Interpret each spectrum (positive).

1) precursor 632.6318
peakList = [(252.269,11,"C17H34N+"),(264.269,100,"C18H34N+"),(265.272,4),(282.279,21,"C18H36NO+"),(292.300,4),(368.389,3),(614.624,4),(632.630,8,"precursor")]
Call: Head-group and chain ions give ceramide: Cer 18:1;O2/24:0, C42H83NO3, [M+H-H2O]+. Retention time: 65.5 min.

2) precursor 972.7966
peakList = [(91.054,90,"C7H7+"),(93.070,71,"C7H9+"),(95.085,97,"C7H11+"),(105.070,74,"C8H9+"),(119.086,94,"C9H11+"),(121.101,85,"C9H13+"),(131.086,97,"C10H11+"),(133.101,78,"C10H13+"),(625.519,100,"C41H69O4+"),(627.535,100,"C41H71O4+")]
Call: Lipid: TG 60:10 (C63H102O6, [M+NH4]+). Retention time: 69.8 min.

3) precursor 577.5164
peakList = [(95.085,38,"C7H11+"),(97.101,18,"C7H13+"),(109.101,28,"C8H13+"),(111.117,10,"C8H15+"),(121.101,16,"C9H13+"),(123.117,15,"C9H15+"),(135.117,16,"C10H15+"),(239.237,11,"C16H31O+"),(265.253,17,"C18H33O+"),(577.519,100,"precursor")]
Call: The ion is C37H69O4+. Retention time: 67.1 min.

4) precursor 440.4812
peakList = [(240.269,2),(244.264,4),(254.284,2),(296.332,2),(310.347,70,"C21H44N+"),(312.362,35,"C21H46N+"),(328.081,4),(328.358,100,"C21H46NO+"),(396.456,2),(440.483,6,"precursor")]
Call: The ion is C29H62NO+. Retention time: 68.7 min.

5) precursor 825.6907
peakList = [(521.458,10,"C33H61O4+"),(543.440,10),(547.473,4,"C35H63O4+"),(549.488,11,"C35H65O4+"),(550.492,2),(569.456,4,"C35H62NaO4+"),(571.471,10),(575.505,7,"C37H67O4+"),(597.486,7,"C37H66NaO4+"),(825.695,100,"precursor")]
Call: C51H94NaO6+; most likely C51H94O6 as [M+Na]+. No structure assigned. Likely class: Glycerolipids. Retention time: 69.7 min.

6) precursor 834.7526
peakList = [(95.085,16,"C7H11+"),(184.073,100),(185.077,21),(535.473,48,"C34H63O4+"),(536.475,17),(549.488,32,"C35H65O4+"),(561.488,12,"C36H65O4+"),(563.503,29,"C36H67O4+"),(575.504,16,"C37H67O4+"),(589.519,22,"C38H69O4+")]
Call: Lipid: TG 49:2 (C52H96O6, [M+NH4]+). Retention time: 70.0 min.

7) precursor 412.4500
peakList = [(282.316,66,"C19H40N+"),(283.324,9),(284.331,30,"C19H42N+"),(300.326,100,"C19H42NO+"),(368.425,3),(412.451,77,"precursor")]
Call: C27H58NO+; most likely C27H58NO as [M]+. No structure assigned. Likely class: Organonitrogen compounds. Retention time: 67.0 min.

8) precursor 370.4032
peakList = [(268.300,2),(282.316,59,"C19H40N+ (C5H12O lost)"),(283.323,9),(284.331,5,"C19H42N+ (C5H10O lost)"),(300.326,45,"C19H42NO+ (C5H10 lost)"),(326.378,2),(352.394,1),(370.404,100,"precursor")]
Call: The ion is C24H52NO+. Retention time: 63.9 min.

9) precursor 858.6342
peakList = [(91.054,6,"C7H7+"),(93.070,6,"C7H9+"),(105.070,5,"C8H9+"),(119.085,6,"C9H11+"),(131.086,5,"C10H11+"),(133.101,5,"C10H13+"),(184.073,14,"C5H15NO4P+"),(376.394,16,"C26H50N+"),(385.274,100,"C25H37O3+"),(474.371,29,"C26H53NO4P+")]
Call: The ion is C51H89NO7P+. Likely class: Glycerophospholipids. Retention time: 62.7 min.

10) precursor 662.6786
peakList = [(97.101,5,"C7H13+"),(268.300,30,"C18H38N+"),(286.311,5,"C18H40NO+"),(292.300,8,"C20H38N+"),(293.304,12),(296.331,100,"C20H42N+"),(314.342,16,"C20H44NO+"),(349.347,4),(366.373,6,"C24H48NO+"),(644.671,74,"C44H86NO+ (H2O lost)")]
Call: The ion is C44H88NO2+. Retention time: 67.0 min.

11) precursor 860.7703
peakList = [(95.085,20,"C7H11+"),(121.101,18,"C9H13+"),(184.073,100),(185.077,22),(561.488,70,"C36H65O4+"),(562.491,44),(575.504,52,"C37H67O4+"),(576.507,36),(589.519,52,"C38H69O4+"),(590.523,39)]
Call: Lipid: TG 51:3 (C54H98O6, [M+NH4]+). Retention time: 70.1 min.

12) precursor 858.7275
peakList = [(120.966,9),(125.000,4),(164.008,11),(184.073,100,"C5H15NO4P+"),(185.077,10),(186.078,8),(207.998,6),(385.274,5,"C25H37O3+"),(717.613,11,"C42H86O6P+"),(815.591,13)]
Call: ether phosphatidylcholine; PC O-42:1; C50H100NO7P; [M+H]+. Retention time: 64.5 min.

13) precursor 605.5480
peakList = [(95.085,67,"C7H11+"),(97.101,40,"C7H13+"),(109.101,53,"C8H13+"),(111.117,22,"C8H15+"),(121.101,26,"C9H13+"),(123.117,26,"C9H15+"),(135.117,29,"C10H15+"),(149.133,16,"C11H17+"),(265.253,21,"C18H33O+"),(605.554,100,"precursor")]
Call: C39H73O4+; most likely C39H74O5 as [M+H-H2O]+. No structure assigned. Likely class: Glycerolipids. Retention time: 64.6 min.

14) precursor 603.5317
peakList = [(95.085,77,"C7H11+"),(97.101,42,"C7H13+"),(109.101,54,"C8H13+"),(111.117,24,"C8H15+"),(121.101,53,"C9H13+"),(123.117,27,"C9H15+"),(135.117,56,"C10H15+"),(149.133,30,"C11H17+"),(265.253,50,"C18H33O+"),(603.535,100,"precursor")]
Call: The ion is C39H71O4+. Likely class: Glycerolipids. Retention time: 67.2 min.

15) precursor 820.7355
peakList = [(95.085,18,"C7H11+"),(109.101,13,"C8H13+"),(184.073,25),(237.221,14,"C16H29O+"),(265.252,13,"C18H33O+"),(521.456,97,"C33H61O4+"),(547.473,16,"C35H63O4+"),(549.488,100,"C35H65O4+"),(575.504,65,"C37H67O4+"),(603.535,16,"C39H71O4+")]
Call: Level 3: TG 48:2 | C51H94O6 | [M+NH4]+. Retention time: 69.5 min.

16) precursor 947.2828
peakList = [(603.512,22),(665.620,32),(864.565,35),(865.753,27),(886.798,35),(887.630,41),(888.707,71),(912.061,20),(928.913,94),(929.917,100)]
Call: No annotation. Retention time: 66.4 min.

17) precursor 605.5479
peakList = [(95.085,53,"C7H11+"),(97.101,30,"C7H13+"),(109.101,39,"C8H13+"),(111.117,15,"C8H15+"),(121.101,18,"C9H13+"),(123.117,21,"C9H15+"),(135.117,18,"C10H15+"),(149.133,11,"C11H17+"),(265.253,19,"C18H33O+"),(605.551,100,"precursor")]
Call: C39H73O4+; most likely C39H74O5 as [M+H-H2O]+. No structure assigned. Retention time: 63.4 min.

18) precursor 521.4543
peakList = [(95.085,17,"C7H11+"),(97.101,7,"C7H13+"),(109.101,14,"C8H13+"),(121.101,8,"C9H13+"),(123.117,8,"C9H15+"),(135.117,9,"C10H15+"),(137.133,5,"C10H17+"),(211.206,9,"C14H27O+"),(237.221,8,"C16H29O+"),(521.457,100,"precursor")]
Call: The ion is C33H61O4+. Retention time: 69.6 min.

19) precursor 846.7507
peakList = [(95.085,12,"C7H11+"),(109.101,9,"C8H13+"),(121.101,10,"C9H13+"),(135.117,11,"C10H15+"),(184.074,13),(237.222,15,"C16H29O+"),(265.253,11,"C18H33O+"),(547.472,68,"C35H63O4+"),(575.504,100,"C37H67O4+"),(603.536,7,"C39H71O4+")]
Call: triacylglycerol; TG 50:3; C53H96O6; [M+NH4]+. Sum composition; the individual chains are not resolved. Retention time: 69.6 min.

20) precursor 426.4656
peakList = [(324.362,2),(338.378,87,"C23H48N+ (C5H12O lost)"),(339.386,7),(340.394,8,"C23H50N+ (C5H10O lost)"),(356.389,65,"C23H50NO+ (C5H10 lost)"),(382.441,4,"C26H56N+ (C2H4O lost)"),(426.467,100,"precursor")]
Call: The ion is C28H60NO+. Likely class: Organonitrogen compounds. Retention time: 68.2 min.

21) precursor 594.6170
peakList = [(95.085,3),(109.101,3),(239.237,41,"C16H31O+"),(267.269,98,"C18H35O+"),(295.300,100,"C20H39O+"),(300.327,3),(323.331,51,"C22H43O+"),(328.358,3),(576.608,9,"C39H78NO+ (H2O lost)"),(594.617,21,"precursor")]
Call: Ion C39H80NO2+; neutral C39H79NO2, RDBE 1; structure open. Retention time: 64.9 min.

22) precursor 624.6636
peakList = [(296.332,3,"C20H42N+"),(312.327,4,"C20H42NO+"),(352.394,4,"C24H50N+"),(367.377,1),(368.390,2,"C24H50NO+"),(588.647,1,"C41H82N+ (2 H2O lost)"),(605.645,1),(606.657,8,"C41H84NO+ (H2O lost)"),(607.659,1),(624.665,100,"precursor")]
Call: C41H86NO2+; most likely C41H85NO2 as [M+H]+. No structure assigned. Retention time: 62.7 min.

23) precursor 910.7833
peakList = [(95.085,50,"C7H11+"),(109.101,34,"C8H13+"),(121.101,34,"C9H13+"),(131.086,34,"C10H11+"),(135.117,29,"C10H15+"),(184.074,46),(313.253,28,"C22H33O+"),(563.505,100,"C36H67O4+"),(625.520,43,"C41H69O4+"),(637.520,39,"C42H69O4+")]
Call: Level 3: TG 55:6 | C58H100O6 | [M+NH4]+. Retention time: 70.1 min.

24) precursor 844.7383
peakList = [(95.085,8,"C7H11+"),(109.101,6,"C8H13+"),(121.101,5,"C9H13+"),(135.117,5,"C10H15+"),(184.073,100,"C9H12O4+•"),(545.457,10,"C35H61O4+"),(547.472,9,"C35H63O4+"),(549.488,11,"C35H65O4+"),(573.488,13,"C37H65O4+"),(599.504,9,"C39H67O4+")]
Call: [M+NH4]+ of TG 50:4, C53H94O6; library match, given at the level the spectrum supports. Retention time: 69.2 min.

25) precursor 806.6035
peakList = [(93.070,8,"C7H9+"),(95.085,7,"C7H11+"),(119.085,8,"C9H11+"),(164.008,8),(184.073,21,"C5H15NO4P+"),(322.347,17,"C22H44N+"),(359.258,10,"C23H35O3+"),(361.274,7,"C23H37O3+"),(387.290,100,"C25H39O3+"),(420.324,24,"C22H47NO4P+")]
Call: The ion is C47H85NO7P+. Retention time: 61.9 min.

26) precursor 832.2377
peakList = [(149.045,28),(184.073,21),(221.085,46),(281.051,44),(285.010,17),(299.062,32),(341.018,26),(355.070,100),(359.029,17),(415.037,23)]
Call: No confident match or formula. Retention time: 65.1 min.

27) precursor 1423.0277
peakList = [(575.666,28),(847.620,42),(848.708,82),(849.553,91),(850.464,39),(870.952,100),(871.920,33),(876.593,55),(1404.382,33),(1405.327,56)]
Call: Not annotated. Retention time: 67.9 min.

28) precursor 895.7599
peakList = [(146.982,22),(184.073,100,"C5H15NO4P+"),(185.077,8),(207.998,7),(689.647,3),(690.647,9),(711.624,4),(712.629,26),(713.635,3),(836.622,20)]
Call: [M+H]+ of SM 48:3;O2, C53H103N2O6P. Retention time: 67.0 min.

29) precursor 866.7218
peakList = [(95.085,19,"C7H11+"),(109.101,16,"C8H13+"),(121.101,14,"C9H13+"),(135.117,12,"C10H15+"),(146.982,12),(184.074,16),(521.457,100,"C33H61O4+"),(595.473,18,"C39H63O4+"),(621.489,16,"C41H65O4+"),(807.627,15)]
Call: Level 3: TG 52:7 | C55H92O6 | [M+NH4]+. Retention time: 68.4 min.

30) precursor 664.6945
peakList = [(268.300,12,"C18H38N+"),(296.331,100,"C20H42N+"),(314.342,25,"C20H44NO+"),(368.389,27,"C24H50NO+"),(396.420,4),(496.270,5),(552.333,7),(608.396,4),(646.686,96,"C44H88NO+ (H2O lost)"),(664.695,12,"precursor")]
Call: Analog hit: Cer 44:0;O2 | [M+H]+ | delta -15.9949 | -O. So [M+H]+ of C44H89NO2. The link is tentative. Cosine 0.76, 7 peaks. Retention time: 68.2 min.

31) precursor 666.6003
peakList = [(282.280,9,"C18H36NO+"),(284.295,12,"C18H38NO+"),(300.290,7,"C18H38NO2+"),(311.294,33,"C20H39O2+"),(339.289,28,"C21H39O3+"),(367.321,26,"C23H43O3+"),(554.336,10),(630.618,9),(631.565,19,"C41H75O4+ (H2O + NH3 lost)"),(648.627,100)]
Call: [M+NH4]+ of DG 18:1_20:1, C41H76O5 (rule-based lipid annotation). Retention time: 63.7 min.

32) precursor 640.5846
peakList = [(95.085,11,"C7H11+"),(254.284,15,"C17H36N+"),(266.284,86,"C18H36N+"),(284.295,100,"C18H38NO+"),(352.394,49,"C24H50N+"),(398.399,70,"C25H52NO2+"),(412.415,15,"C26H54NO2+"),(468.478,64,"C30H62NO2+"),(604.601,20),(622.612,97)]
Call: The ion is C39H78NO5+. Retention time: 63.4 min.

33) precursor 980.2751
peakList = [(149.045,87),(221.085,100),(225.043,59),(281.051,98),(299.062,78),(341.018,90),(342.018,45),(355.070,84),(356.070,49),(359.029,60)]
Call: No annotation. Retention time: 67.4 min.

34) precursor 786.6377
peakList = [(95.085,4,"C7H11+"),(184.073,64,"C5H15NO4P+"),(294.316,8,"C20H40N+"),(313.274,32,"C19H37O3+"),(321.316,4),(367.321,20,"C23H43O3+"),(392.293,16,"C20H43NO4P+"),(395.352,100,"C25H47O3+"),(423.384,24,"C27H51O3+"),(474.371,6,"C26H53NO4P+")]
Call: The ion is C45H89NO7P+. Retention time: 64.7 min.

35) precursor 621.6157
peakList = [(95.085,100,"C7H11+"),(97.101,52,"C7H13+"),(109.101,76,"C8H13+"),(111.117,25,"C8H15+"),(123.117,43,"C9H15+"),(239.237,25,"C16H31O+"),(267.268,76,"C18H35O+"),(297.279,31,"C19H37O2+"),(323.331,67,"C22H43O+"),(604.636,32)]
Call: Best formula C41H80O3 as [M+H]+; not identified further. Retention time: 68.2 min.

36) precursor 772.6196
peakList = [(184.073,100,"C5H15NO4P+"),(313.274,5,"C19H37O3+"),(353.305,4),(367.321,8,"C23H43O3+"),(378.277,3),(381.337,23,"C24H45O3+"),(392.293,4),(395.352,19,"C25H47O3+"),(409.368,4,"C26H49O3+"),(772.619,3,"precursor")]
Call: ether phosphatidylcholine; PC O-36:2; C44H86NO7P; [M+H]+. Retention time: 63.8 min.

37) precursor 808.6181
peakList = [(95.085,11,"C7H11+"),(119.086,15,"C9H11+"),(121.101,10,"C9H13+"),(129.055,12,"C6H9O3+"),(133.101,11,"C10H13+"),(184.073,42,"C5H15NO4P+"),(203.180,21,"C15H23+"),(350.379,31,"C24H48N+"),(361.274,100,"C23H37O3+"),(448.356,48,"C24H51NO4P+")]
Call: The ion is C47H87NO7P+. Retention time: 63.4 min.

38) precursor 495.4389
peakList = [(95.085,100,"C7H11+"),(97.101,18,"C7H13+"),(109.101,65,"C8H13+"),(111.117,10,"C8H15+"),(123.117,28,"C9H15+"),(211.206,11,"C14H27O+"),(327.078,10),(383.141,16),(439.204,12),(495.441,18,"precursor")]
Call: The ion is C31H59O4+. Retention time: 69.6 min.

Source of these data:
Sample origin: Homo sapiens
Instrument: LTQ Orbitrap Velos
Study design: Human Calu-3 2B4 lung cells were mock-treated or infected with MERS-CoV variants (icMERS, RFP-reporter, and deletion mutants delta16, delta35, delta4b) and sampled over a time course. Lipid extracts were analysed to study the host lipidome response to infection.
Material: Calu-3 2B4 cells
Treatment: MERS-CoV delta16 mutant infection
Method: lipidomics, positive mode
Time: 0 hours
Dataset: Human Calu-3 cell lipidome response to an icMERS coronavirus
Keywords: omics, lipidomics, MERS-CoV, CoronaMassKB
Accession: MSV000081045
